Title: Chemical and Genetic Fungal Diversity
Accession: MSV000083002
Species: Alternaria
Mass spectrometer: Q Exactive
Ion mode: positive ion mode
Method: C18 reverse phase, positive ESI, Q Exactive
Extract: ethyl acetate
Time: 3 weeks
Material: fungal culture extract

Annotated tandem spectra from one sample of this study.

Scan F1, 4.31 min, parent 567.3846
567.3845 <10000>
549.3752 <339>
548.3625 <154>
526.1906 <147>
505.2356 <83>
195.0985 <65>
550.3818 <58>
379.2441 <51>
No annotation.

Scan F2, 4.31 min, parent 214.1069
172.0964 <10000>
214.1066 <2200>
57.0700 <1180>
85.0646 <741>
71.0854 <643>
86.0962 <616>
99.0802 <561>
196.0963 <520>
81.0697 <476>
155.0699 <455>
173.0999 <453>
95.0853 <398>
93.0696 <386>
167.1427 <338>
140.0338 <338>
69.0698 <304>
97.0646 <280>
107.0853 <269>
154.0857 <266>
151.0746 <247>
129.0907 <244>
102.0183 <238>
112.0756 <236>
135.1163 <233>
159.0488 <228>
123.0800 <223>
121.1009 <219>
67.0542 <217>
Ion formula C10H16NO4+; adduct and structure open.

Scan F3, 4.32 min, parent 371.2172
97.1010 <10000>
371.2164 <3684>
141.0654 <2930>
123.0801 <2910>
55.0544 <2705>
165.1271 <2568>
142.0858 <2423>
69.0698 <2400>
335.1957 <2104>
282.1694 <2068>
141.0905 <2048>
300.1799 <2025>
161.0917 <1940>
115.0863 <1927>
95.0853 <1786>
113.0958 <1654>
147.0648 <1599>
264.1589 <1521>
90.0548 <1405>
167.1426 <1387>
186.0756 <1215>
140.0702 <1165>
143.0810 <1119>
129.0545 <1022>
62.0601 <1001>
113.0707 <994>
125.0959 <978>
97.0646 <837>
Ion C18H31N2O6+; neutral C18H30N2O6, RDBE 5; structure open.

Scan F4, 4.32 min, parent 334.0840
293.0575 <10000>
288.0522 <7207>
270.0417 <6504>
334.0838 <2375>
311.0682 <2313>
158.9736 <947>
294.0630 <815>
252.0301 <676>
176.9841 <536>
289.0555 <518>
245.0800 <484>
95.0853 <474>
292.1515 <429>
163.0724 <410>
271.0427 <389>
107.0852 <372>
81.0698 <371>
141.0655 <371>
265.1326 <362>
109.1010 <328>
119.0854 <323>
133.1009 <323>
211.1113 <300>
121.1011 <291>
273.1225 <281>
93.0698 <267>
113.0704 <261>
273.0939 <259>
Not annotated.

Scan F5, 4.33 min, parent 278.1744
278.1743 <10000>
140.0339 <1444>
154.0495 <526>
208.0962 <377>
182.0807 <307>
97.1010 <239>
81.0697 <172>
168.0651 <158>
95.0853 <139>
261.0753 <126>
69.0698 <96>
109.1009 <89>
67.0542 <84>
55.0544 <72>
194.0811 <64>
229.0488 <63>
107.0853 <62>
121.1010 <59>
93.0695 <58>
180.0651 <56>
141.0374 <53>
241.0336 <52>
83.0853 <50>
Likely formula C16H23NO3 ([M+H]+, ion C16H24NO3+).
Ranked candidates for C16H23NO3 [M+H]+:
0.33 Cordypyridone B, C=CC1(C)CC(C)CC(C)C1c1c(O)ccn(O)c1=O
0.16 CC1CC(C)C2c3c(ccn(O)c3=O)OC(C)C2(C)C1
0.12 C=CCC1CC(C)CC(C)C1c1c(O)ccn(O)c1=O
0.10 Hypocrellutin A, CC1CC(C)C2c3c(ccn(O)c3=O)OC(C)(C1)C2C
0.29 not listed

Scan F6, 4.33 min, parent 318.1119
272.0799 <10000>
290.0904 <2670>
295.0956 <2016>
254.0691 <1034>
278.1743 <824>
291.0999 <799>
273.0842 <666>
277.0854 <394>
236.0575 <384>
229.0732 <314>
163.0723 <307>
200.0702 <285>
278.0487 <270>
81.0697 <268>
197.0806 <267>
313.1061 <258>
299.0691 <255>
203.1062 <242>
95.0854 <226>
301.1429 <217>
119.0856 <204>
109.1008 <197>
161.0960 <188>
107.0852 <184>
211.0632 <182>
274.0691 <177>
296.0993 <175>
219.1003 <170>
Unassigned.

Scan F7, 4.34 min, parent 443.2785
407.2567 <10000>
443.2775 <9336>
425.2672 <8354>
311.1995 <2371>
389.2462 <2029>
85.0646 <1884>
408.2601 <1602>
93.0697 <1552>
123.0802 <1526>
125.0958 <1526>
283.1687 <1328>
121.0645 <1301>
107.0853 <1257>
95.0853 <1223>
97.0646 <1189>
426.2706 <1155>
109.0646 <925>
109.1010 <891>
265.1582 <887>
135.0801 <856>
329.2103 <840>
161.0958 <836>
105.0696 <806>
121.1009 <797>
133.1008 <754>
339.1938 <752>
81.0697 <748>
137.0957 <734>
Ion formula C27H39O5+; adduct and structure open.

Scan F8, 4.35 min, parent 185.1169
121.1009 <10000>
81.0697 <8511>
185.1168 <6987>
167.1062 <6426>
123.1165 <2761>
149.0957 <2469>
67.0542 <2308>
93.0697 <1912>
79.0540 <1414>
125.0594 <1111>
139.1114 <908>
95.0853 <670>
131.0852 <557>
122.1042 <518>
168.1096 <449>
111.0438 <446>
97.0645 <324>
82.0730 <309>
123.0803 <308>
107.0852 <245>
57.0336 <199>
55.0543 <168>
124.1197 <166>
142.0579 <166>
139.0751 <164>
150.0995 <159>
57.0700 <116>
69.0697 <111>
Likely formula C10H16O3 ([M+H]+, ion C10H17O3+).

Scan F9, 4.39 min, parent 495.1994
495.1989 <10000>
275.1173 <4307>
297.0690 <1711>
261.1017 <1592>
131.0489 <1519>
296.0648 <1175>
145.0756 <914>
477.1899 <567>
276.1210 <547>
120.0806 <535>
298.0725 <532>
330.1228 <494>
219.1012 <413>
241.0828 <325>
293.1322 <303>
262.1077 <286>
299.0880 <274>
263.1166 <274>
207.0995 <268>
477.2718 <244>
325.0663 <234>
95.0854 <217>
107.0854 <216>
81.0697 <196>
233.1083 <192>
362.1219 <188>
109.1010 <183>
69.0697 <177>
Formula C22H23FN10O3 ([M+H]+), rings plus double bonds: 16. No structure assigned.

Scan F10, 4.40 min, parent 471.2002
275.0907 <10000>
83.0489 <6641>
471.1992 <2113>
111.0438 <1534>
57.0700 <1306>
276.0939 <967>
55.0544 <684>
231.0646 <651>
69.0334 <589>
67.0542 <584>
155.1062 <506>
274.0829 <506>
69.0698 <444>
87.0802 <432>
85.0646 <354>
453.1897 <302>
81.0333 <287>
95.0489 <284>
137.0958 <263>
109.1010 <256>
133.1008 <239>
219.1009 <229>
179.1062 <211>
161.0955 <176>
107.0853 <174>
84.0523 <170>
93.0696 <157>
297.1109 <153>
Ion formula C26H31O8+; adduct and structure open.

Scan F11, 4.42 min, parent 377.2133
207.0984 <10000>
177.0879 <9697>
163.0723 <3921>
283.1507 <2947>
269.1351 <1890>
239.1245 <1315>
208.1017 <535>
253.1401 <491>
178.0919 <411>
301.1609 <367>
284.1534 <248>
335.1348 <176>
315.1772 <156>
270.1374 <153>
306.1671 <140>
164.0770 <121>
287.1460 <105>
[M+H]+ of C14H28N6O6; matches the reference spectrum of COCN(CO)c1nc(N(COC)COC)nc(N(COC)COC)n1.

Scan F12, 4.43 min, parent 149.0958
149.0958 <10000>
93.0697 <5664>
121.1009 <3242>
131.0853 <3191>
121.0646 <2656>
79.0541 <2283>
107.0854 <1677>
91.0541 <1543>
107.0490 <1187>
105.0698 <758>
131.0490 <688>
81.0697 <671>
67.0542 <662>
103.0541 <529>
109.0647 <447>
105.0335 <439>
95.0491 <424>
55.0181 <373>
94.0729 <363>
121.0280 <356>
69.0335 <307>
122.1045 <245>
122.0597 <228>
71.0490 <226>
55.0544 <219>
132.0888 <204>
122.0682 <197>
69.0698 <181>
Ion formula C10H13O+; adduct and structure open.

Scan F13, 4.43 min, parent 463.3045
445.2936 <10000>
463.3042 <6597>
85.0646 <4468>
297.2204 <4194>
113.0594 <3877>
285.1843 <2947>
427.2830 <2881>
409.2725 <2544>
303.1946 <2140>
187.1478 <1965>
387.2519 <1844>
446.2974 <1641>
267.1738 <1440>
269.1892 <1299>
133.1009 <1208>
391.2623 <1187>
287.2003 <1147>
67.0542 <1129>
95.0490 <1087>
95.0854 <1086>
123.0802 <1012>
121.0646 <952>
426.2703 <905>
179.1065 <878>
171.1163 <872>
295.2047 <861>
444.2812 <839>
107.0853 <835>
Ion formula C27H43O6+; adduct and structure open.

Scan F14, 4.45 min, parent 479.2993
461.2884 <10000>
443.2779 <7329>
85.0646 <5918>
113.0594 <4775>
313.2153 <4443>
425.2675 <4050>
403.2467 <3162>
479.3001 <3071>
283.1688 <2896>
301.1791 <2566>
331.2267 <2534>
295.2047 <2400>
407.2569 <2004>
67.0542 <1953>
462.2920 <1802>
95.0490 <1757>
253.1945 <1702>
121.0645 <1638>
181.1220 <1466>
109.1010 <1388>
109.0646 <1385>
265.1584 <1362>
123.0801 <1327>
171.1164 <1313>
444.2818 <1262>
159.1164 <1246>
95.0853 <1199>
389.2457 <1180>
Ion formula C27H43O7+; adduct and structure open.

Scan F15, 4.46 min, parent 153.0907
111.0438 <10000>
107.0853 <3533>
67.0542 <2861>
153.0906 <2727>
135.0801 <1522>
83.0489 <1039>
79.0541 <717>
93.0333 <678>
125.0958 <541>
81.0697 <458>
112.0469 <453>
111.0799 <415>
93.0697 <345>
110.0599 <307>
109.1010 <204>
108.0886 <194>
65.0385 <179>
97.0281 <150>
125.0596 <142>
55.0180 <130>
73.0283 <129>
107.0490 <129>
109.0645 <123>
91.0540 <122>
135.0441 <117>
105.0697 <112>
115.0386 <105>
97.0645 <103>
Ion formula C9H13O2+; adduct and structure open. May be an in-source fragment.

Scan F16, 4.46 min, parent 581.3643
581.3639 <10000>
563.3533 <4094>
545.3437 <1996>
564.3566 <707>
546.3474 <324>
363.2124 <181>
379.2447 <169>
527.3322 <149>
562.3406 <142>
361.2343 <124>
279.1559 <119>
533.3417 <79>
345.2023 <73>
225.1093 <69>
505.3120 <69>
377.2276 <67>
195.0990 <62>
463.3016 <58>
Likely formula C30H54O9 ([M+Na]+, ion C30H54NaO9+).

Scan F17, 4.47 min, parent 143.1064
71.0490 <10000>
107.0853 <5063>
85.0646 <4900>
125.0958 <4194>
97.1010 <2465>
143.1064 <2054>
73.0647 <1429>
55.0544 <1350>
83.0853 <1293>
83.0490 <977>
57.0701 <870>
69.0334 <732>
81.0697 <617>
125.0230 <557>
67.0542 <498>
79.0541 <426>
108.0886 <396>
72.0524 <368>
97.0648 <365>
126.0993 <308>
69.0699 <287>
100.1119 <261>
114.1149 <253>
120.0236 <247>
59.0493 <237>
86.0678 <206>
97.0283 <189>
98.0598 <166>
Ion formula C8H15O2+; adduct and structure open.

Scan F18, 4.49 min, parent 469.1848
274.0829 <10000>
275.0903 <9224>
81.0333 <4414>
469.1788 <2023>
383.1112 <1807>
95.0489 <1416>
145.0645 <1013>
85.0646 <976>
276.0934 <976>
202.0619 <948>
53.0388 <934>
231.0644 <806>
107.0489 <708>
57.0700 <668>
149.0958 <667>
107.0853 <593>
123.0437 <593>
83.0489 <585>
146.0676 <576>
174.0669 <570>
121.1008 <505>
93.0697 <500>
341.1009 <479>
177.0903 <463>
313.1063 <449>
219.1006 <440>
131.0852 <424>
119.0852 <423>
Tentative composition C26H29O8+. This ion alone may not settle the call.

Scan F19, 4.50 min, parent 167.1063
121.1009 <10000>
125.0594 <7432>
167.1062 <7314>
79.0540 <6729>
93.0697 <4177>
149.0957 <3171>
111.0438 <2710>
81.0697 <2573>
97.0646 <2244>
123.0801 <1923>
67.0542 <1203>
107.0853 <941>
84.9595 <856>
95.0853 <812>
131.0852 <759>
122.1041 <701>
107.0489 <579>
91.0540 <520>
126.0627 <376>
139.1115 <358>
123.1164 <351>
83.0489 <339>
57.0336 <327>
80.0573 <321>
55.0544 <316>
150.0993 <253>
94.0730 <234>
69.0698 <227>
Ion formula C10H15O2+; adduct and structure open.

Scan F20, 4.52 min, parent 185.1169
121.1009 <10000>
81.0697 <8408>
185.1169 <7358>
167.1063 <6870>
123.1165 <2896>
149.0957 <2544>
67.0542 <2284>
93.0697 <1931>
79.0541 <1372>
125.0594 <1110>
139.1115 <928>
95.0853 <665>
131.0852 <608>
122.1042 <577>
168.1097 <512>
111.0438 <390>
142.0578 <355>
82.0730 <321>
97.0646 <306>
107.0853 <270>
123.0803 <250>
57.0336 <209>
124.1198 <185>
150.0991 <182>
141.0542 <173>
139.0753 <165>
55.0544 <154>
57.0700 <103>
Ion formula C10H17O3+; adduct and structure open.

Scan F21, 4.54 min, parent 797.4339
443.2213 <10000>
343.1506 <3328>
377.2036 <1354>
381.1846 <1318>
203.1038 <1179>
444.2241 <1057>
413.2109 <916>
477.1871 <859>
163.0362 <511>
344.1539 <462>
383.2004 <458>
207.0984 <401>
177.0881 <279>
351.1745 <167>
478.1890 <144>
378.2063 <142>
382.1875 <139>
No confident match or formula.

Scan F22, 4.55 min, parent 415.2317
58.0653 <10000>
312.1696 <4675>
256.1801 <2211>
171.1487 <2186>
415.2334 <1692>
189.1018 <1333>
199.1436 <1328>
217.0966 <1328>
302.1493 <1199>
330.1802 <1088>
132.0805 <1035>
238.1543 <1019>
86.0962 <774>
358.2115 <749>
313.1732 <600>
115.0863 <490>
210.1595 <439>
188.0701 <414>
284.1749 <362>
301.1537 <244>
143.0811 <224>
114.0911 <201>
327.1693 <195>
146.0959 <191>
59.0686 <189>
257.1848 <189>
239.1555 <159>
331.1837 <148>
Neutral formula C22H30N4O4 ([M+H]+); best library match Tentoxin, SMILES CC(C)CC1NC(=O)C(C)N(C)C(=O)CNC(=O)C(=Cc2ccccc2)N(C)C1=O. Regioisomers cannot be ruled out by MS2.
